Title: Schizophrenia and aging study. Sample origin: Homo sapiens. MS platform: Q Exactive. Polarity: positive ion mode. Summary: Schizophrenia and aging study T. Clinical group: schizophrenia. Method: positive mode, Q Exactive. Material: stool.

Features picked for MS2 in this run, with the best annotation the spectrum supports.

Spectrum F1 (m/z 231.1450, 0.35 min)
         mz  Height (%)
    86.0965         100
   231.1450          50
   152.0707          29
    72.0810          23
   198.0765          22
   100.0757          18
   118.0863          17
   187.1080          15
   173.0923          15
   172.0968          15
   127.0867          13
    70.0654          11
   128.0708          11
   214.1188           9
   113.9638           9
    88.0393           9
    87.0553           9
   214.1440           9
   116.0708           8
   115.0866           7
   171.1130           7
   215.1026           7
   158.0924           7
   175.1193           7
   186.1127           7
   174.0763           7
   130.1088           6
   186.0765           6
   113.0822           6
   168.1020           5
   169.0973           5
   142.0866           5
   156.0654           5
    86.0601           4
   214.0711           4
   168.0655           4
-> C9H19N4O3+; most likely C9H18N4O3 as [M+H]+. No structure assigned. Likely class: Carboxylic acids and derivatives. (p = 0.79).
Peaks:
231.1450 = C9H19N4O3+ precursor
214.1188 = C9H16N3O3+ loss of NH3
187.1080 = C8H15N2O3+ loss of CH4N2
175.1193 = C6H15N4O2+ loss of C3H4O
173.0923 = C7H13N2O3+ loss of C2H6N2
172.0968 = C8H14NO3+ loss of CH5N3
171.1130 = C8H15N2O2+ loss of CH4N2O
169.0973 = C8H13N2O2+ loss of CH6N2O
158.0924 = C6H12N3O2+ loss of C3H7NO
156.0654 = C7H10NO3+ loss of C2H9N3
152.0707 = C8H10NO2+ loss of CH9N3O
142.0866 = C7H12NO2+ loss of C2H7N3O
128.0708 = C6H10NO2+
127.0867 = C6H11N2O+
118.0863 = C5H12NO2+
116.0708 = C5H10NO2+
115.0866 = C5H11N2O+
113.0822 = C4H9N4+
100.0757 = C5H10NO+
88.0393 = C3H6NO2+
87.0553 = C3H7N2O+
86.0965 = C5H12N+
86.0601 = C4H8NO+
72.0810 = C4H10N+
70.0654 = C4H8N+

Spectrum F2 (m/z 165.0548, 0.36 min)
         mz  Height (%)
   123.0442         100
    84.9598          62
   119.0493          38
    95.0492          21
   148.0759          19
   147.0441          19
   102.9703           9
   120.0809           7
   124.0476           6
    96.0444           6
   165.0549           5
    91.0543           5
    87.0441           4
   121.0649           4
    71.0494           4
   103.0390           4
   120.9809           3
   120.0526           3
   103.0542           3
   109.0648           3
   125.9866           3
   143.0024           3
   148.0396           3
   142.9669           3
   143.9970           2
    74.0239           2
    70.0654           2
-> Composition C9H9O3+; not identified further. May be an in-source fragment. (p = 1.00).
Peaks:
165.0549 = C9H9O3+ precursor
147.0441 = C9H7O2+ loss of H2O
123.0442 = C7H7O2+ loss of C2H2O
121.0649 = C8H9O+ loss of CO2
119.0493 = C8H7O+ loss of CH2O2
95.0492 = C6H7O+ loss of C3H2O2
91.0543 = C7H7+ loss of C2H2O3

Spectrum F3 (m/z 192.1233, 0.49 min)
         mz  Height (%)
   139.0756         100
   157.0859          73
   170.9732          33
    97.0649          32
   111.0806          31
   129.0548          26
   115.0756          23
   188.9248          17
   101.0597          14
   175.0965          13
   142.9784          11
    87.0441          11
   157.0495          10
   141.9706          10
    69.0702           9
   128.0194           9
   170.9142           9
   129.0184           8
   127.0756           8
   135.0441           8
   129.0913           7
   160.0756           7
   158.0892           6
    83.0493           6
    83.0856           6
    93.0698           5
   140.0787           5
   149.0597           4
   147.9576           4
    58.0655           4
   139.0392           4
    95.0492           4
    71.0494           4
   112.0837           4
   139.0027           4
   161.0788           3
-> C8H18NO4+; most likely C8H14O4 as [M+NH4]+. No structure assigned. (p = 0.96).
Peaks:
175.0965 = C8H15O4+ loss of NH3
157.0859 = C8H13O3+ loss of H2O + NH3
139.0756 = C8H11O2+ loss of 2 H2O + NH3
129.0913 = C7H13O2+ loss of CH5NO2
129.0548 = C6H9O3+ loss of C2H9NO
127.0756 = C7H11O2+ loss of CH7NO2
115.0756 = C6H11O2+ loss of C2H7NO2
111.0806 = C7H11O+ loss of CH7NO3
101.0597 = C5H9O2+ loss of C3H9NO2
97.0649 = C6H9O+ loss of C2H9NO3
95.0492 = C6H7O+ loss of C2H11NO3
93.0698 = C7H9+ loss of CH9NO4
87.0441 = C4H7O2+
83.0856 = C6H11+
83.0493 = C5H7O+
69.0702 = C5H9+

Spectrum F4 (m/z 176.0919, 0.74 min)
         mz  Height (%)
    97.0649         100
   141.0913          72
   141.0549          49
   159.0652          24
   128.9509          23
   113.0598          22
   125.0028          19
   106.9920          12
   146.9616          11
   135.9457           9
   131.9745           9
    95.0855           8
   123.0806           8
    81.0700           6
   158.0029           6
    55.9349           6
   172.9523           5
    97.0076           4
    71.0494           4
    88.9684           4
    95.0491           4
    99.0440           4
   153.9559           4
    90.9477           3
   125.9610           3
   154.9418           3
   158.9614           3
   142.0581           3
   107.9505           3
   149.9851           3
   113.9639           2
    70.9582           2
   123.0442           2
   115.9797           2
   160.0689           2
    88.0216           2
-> Composition C7H14NO4+; not identified further. (p = 0.95).
Peaks:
159.0652 = C7H11O4+ loss of NH3
141.0549 = C7H9O3+ loss of H2O + NH3
113.0598 = C6H9O2+ loss of CH5NO2
97.0649 = C6H9O+ loss of CH5NO3
81.0700 = C6H9+ loss of CH5NO4
71.0494 = C4H7O+

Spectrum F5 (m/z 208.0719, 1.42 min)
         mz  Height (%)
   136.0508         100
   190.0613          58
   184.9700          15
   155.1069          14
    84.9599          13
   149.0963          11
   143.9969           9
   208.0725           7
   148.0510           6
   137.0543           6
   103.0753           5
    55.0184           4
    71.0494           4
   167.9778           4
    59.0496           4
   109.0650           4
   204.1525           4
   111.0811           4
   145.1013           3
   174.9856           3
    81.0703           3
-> C9H10N3O3+; most likely C9H9N3O3 as [M+H]+. No structure assigned. (p = 0.96).
Structure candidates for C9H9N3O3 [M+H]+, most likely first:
triazolopropionic acid, O=C(O)CCn1nc2ccccn2c1=O 0.45
not listed 0.55
Peaks:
208.0725 = C9H10N3O3+ precursor
190.0613 = C9H8N3O2+ loss of H2O
148.0510 = C7H6N3O+ loss of C2H4O2
136.0508 = C6H6N3O+ loss of C3H4O2
71.0494 = C4H7O+
55.0184 = C3H3O+

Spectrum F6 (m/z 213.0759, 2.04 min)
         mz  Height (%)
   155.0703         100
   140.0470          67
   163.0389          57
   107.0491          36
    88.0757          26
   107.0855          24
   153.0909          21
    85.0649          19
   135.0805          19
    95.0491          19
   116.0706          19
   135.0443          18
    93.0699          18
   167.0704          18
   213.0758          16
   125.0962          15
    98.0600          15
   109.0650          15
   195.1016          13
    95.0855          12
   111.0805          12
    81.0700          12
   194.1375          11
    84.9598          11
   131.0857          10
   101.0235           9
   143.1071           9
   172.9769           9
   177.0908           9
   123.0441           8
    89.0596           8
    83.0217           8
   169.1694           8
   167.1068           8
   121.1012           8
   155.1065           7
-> C10H13O5+; most likely C10H12O5 as [M+H]+. No structure assigned. (p = 0.96).
Structure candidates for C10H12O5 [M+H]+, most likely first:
Danielone, COc1cc(C(=O)CO)cc(OC)c1O 0.52
2-hydroxy-1-(3-hydroxy-2,4-dimethoxyphenyl)ethanone, COc1ccc(C(=O)CO)c(OC)c1O 0.03
not listed 0.45
Peaks:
213.0758 = C10H13O5+ precursor
167.0704 = C9H11O3+ loss of CH2O2
163.0389 = C9H7O3+ loss of CH6O2
155.0703 = C8H11O3+ loss of C2H2O2
140.0470 = C7H8O3+•
135.0805 = C9H11O+ loss of CH2O4
135.0443 = C8H7O2+ loss of C2H6O3
125.0962 = C8H13O+ loss of C2O4
123.0441 = C7H7O2+ loss of C3H6O3
111.0805 = C7H11O+
109.0650 = C7H9O+
107.0855 = C8H11+
107.0491 = C7H7O+
101.0235 = C4H5O3+
95.0855 = C7H11+
95.0491 = C6H7O+
93.0699 = C7H9+
89.0596 = C4H9O2+
85.0649 = C5H9O+
81.0700 = C6H9+

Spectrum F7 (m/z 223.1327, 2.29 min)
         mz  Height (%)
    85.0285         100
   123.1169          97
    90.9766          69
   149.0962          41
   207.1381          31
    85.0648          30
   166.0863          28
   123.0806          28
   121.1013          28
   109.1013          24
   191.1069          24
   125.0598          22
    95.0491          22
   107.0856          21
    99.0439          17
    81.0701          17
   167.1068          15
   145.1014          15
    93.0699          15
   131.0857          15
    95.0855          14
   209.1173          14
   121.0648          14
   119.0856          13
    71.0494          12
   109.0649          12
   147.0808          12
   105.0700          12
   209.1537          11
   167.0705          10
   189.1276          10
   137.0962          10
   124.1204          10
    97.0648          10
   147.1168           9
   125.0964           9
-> Composition C13H19O3+; not identified further. (p = 1.00).
Peaks:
209.1173 = C12H17O3+ loss of CH2
191.1069 = C12H15O2+ loss of CH4O
167.1068 = C10H15O2+ loss of C3H4O
167.0705 = C9H11O3+ loss of C4H8
149.0962 = C10H13O+ loss of C3H6O2
147.1168 = C11H15+ loss of C2H4O3
147.0808 = C10H11O+ loss of C3H8O2
145.1014 = C11H13+ loss of C2H6O3
137.0962 = C9H13O+ loss of C4H6O2
131.0857 = C10H11+ loss of C3H8O3
125.0964 = C8H13O+ loss of C5H6O2
125.0598 = C7H9O2+ loss of C6H10O
123.1169 = C9H15+
123.0806 = C8H11O+
121.1013 = C9H13+
121.0648 = C8H9O+
119.0856 = C9H11+
109.1013 = C8H13+
109.0649 = C7H9O+
107.0856 = C8H11+
105.0700 = C8H9+
99.0439 = C5H7O2+
97.0648 = C6H9O+
95.0855 = C7H11+
95.0491 = C6H7O+
93.0699 = C7H9+
85.0648 = C5H9O+
85.0285 = C4H5O2+
81.0701 = C6H9+
71.0494 = C4H7O+

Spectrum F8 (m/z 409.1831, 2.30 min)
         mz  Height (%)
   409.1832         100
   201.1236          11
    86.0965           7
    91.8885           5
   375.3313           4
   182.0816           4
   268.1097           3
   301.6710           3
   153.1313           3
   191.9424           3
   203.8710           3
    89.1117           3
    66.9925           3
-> No confident match or formula.
